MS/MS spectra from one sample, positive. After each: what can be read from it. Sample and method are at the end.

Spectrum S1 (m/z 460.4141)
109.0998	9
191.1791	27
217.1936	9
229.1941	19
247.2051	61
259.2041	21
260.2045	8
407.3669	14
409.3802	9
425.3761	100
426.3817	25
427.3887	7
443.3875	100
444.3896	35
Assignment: The ion is C30H54NO2+. Estimated probability 1.00. RT 738 s.
Peaks: 443.3875: C30H51O2+ | 425.3761: C30H49O+ | 407.3669: C30H47+ | 259.2041: C18H27O+ | 247.2051: C17H27O+ | 229.1941: C17H25+ | 217.1936: C16H25+

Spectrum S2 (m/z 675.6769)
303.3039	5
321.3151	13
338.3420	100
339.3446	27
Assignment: The ion is C44H87N2O2+. Likely class: Fatty Acyls. Estimated probability 0.99. RT 767 s.
Peaks: 338.3420: C22H44NO+ | 321.3151: C22H41O+ | 303.3039: C22H39+

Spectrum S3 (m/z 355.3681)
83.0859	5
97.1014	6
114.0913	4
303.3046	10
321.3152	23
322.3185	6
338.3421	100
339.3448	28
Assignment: Tentative composition C22H47N2O+. Estimated probability 0.81. RT 767 s.
Peaks: 338.3421: C22H44NO+ | 114.0913: C6H12NO+ | 97.1014: C7H13+ | 83.0859: C6H11+

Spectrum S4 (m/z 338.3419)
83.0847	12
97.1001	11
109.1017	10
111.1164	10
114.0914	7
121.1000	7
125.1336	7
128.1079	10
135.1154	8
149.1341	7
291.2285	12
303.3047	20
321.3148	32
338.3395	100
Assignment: C22H44NO+; most likely C22H43NO as [M+H]+. No structure assigned. Estimated probability 0.97. RT 776 s.
Peaks: 338.3395: C22H44NO+ (precursor) | 321.3148: C22H41O+ | 303.3047: C22H39+ | 114.0914: C6H12NO+ | 111.1164: C8H15+ | 109.1017: C8H13+ | 97.1001: C7H13+ | 83.0847: C6H11+

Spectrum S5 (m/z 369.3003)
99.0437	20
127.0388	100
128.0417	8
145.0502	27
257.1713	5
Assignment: C22H41O4+; most likely C22H40O4 as [M+H]+. No structure assigned. Estimated probability 0.97. RT 804 s.
Peaks: 145.0502: C6H9O4+ | 127.0388: C6H7O3+ | 99.0437: C5H7O2+

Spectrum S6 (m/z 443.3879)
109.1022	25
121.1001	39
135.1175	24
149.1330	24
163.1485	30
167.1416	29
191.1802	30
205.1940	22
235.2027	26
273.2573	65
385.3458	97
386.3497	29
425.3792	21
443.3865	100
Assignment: The ion is C30H51O2+. Estimated probability 1.00. RT 831 s.
Peaks: 443.3865: C30H51O2+ (precursor) | 425.3792: C30H49O+ | 385.3458: C27H45O+ | 273.2573: C20H33+ | 205.1940: C15H25+

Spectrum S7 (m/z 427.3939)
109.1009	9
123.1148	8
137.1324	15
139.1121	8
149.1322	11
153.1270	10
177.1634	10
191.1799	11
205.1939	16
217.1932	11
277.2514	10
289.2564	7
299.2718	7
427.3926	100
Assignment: The ion is C30H51O+. Estimated probability 1.00. RT 855 s.
Peaks: 427.3926: C30H51O+ (precursor) | 299.2718: C22H35+ | 277.2514: C19H33O+ | 205.1939: C15H25+ | 177.1634: C13H21+ | 153.1270: C10H17O+ | 139.1121: C9H15O+ | 109.1009: C8H13+

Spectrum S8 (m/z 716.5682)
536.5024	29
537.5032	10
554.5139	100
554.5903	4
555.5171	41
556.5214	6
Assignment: [M+H-H2O]+ of HexCer 34:0;O4, C40H79NO10. Estimated probability 0.97. RT 857 s.
Peaks: 554.5139: C34H68NO4+ | 536.5024: C34H66NO3+

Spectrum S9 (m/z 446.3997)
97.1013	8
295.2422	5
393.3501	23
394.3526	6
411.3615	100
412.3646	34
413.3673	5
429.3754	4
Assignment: C29H52NO2+; most likely C29H48O2 as [M+NH4]+. No structure assigned. Estimated probability 0.95. RT 863 s.
Peaks: 411.3615: C29H47O+ | 393.3501: C29H45+ | 97.1013: C7H13+

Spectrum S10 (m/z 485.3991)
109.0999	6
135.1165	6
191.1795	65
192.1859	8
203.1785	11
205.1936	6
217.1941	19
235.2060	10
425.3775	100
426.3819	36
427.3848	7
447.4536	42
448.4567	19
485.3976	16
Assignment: C32H53O3+; most likely C32H52O3 as [M+H]+. No structure assigned. Likely class: Prenol lipids. Estimated probability 0.96. RT 864 s.
Peaks: 485.3976: C32H53O3+ (precursor) | 425.3775: C30H49O+ | 235.2060: C16H27O+ | 217.1941: C16H25+ | 205.1936: C15H25+ | 203.1785: C15H23+

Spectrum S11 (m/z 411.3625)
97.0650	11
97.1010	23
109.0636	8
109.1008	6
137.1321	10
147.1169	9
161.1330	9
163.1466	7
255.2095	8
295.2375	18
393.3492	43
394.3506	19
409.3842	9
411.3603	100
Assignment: The ion is C29H47O+. Estimated probability 0.99. RT 865 s.
Peaks: 411.3603: C29H47O+ (precursor) | 393.3492: C29H45+ | 255.2095: C19H27+ | 161.1330: C12H17+ | 147.1169: C11H15+ | 109.1008: C8H13+ | 97.1010: C7H13+ | 97.0650: C6H9O+
Candidates for C29H46O [M+H]+, with the chance of each: CC=C(CCC(C)C1CCC2C3CC=C4CC(=O)CCC4(C)C3CCC12C)C(C)C, p=0.28 | not listed, p=0.72

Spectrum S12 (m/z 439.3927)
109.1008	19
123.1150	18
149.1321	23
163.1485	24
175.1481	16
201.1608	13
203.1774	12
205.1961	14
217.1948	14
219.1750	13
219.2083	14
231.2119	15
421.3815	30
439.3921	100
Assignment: The ion is C31H51O+. Estimated probability 1.00. RT 866 s.
Peaks: 439.3921: C31H51O+ (precursor) | 421.3815: C31H49+ | 219.1750: C15H23O+ | 217.1948: C16H25+ | 175.1481: C13H19+ | 109.1008: C8H13+

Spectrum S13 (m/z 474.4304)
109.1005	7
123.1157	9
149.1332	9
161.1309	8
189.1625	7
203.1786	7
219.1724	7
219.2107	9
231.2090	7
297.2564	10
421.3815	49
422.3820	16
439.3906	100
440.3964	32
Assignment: C31H56NO2+; most likely C31H52O2 as [M+NH4]+. No structure assigned. Estimated probability 0.95. RT 867 s.
Peaks: 439.3906: C31H51O+ | 421.3815: C31H49+ | 219.2107: C16H27+ | 203.1786: C15H23+ | 189.1625: C14H21+ | 109.1005: C8H13+

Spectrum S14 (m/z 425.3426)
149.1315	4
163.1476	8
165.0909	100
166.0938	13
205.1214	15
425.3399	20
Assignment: The ion is C29H45O2+. Likely class: Prenol lipids. Estimated probability 0.99. RT 877 s.
Peaks: 425.3399: C29H45O2+ (precursor) | 205.1214: C13H17O2+ | 165.0909: C10H13O2+

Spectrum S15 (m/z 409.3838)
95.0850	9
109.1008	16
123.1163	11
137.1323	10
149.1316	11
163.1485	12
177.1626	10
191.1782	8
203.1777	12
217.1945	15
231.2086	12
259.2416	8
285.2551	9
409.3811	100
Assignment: The ion is C30H49+. Estimated probability 1.00. RT 882 s.
Peaks: 409.3811: C30H49+ (precursor) | 259.2416: C19H31+ | 217.1945: C16H25+ | 177.1626: C13H21+ | 109.1008: C8H13+ | 95.0850: C7H11+

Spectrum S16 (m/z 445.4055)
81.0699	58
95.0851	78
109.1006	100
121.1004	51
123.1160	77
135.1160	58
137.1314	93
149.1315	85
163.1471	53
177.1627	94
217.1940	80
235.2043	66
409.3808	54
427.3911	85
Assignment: The ion is C30H53O2+. Estimated probability 1.00. RT 883 s.
Peaks: 427.3911: C30H51O+ | 409.3808: C30H49+ | 235.2043: C16H27O+ | 217.1940: C16H25+ | 177.1627: C13H21+ | 109.1006: C8H13+ | 95.0851: C7H11+ | 81.0699: C6H9+

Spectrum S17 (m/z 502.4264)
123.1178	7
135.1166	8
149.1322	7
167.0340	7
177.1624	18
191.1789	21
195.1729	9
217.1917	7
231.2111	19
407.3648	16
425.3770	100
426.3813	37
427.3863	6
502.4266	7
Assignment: C32H56NO3+; most likely C32H52O3 as [M+NH4]+. No structure assigned. Estimated probability 0.95. RT 909 s.
Peaks: 502.4266: C32H56NO3+ (precursor) | 425.3770: C30H49O+ | 407.3648: C30H47+ | 231.2111: C17H27+ | 195.1729: C13H23O+

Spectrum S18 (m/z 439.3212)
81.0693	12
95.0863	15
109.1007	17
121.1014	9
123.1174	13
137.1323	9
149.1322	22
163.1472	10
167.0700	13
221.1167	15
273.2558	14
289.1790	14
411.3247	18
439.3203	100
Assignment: The ion is C29H43O3+. Estimated probability 1.00. RT 909 s.
Peaks: 439.3203: C29H43O3+ (precursor) | 411.3247: C28H43O2+ | 289.1790: C18H25O3+ | 273.2558: C20H33+ | 221.1167: C13H17O3+ | 167.0700: C9H11O3+ | 109.1007: C8H13+ | 95.0863: C7H11+ | 81.0693: C6H9+

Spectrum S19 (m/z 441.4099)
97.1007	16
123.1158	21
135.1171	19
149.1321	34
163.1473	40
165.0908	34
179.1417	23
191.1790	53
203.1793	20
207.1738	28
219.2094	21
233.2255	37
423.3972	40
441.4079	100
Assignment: The ion is C31H53O+. Estimated probability 1.00. RT 916 s.
Peaks: 441.4079: C31H53O+ (precursor) | 423.3972: C31H51+ | 233.2255: C17H29+ | 219.2094: C16H27+ | 207.1738: C14H23O+ | 203.1793: C15H23+ | 97.1007: C7H13+

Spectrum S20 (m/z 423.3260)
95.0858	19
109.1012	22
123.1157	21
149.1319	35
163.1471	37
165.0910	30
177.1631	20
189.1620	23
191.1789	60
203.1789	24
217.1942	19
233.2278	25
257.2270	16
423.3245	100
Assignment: The ion is C29H43O2+. Estimated probability 0.95. RT 918 s.
Peaks: 423.3245: C29H43O2+ (precursor) | 257.2270: C19H29+ | 217.1942: C16H25+ | 203.1789: C15H23+ | 177.1631: C13H21+ | 165.0910: C10H13O2+ | 109.1012: C8H13+ | 95.0858: C7H11+

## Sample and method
Source given for the study: eudicotyledons
Instrument: Maxis II q-TOF
Preparation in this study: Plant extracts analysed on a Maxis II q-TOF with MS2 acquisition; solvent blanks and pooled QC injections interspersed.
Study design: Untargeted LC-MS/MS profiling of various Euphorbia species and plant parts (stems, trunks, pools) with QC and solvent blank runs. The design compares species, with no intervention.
Data set: Various plant parts
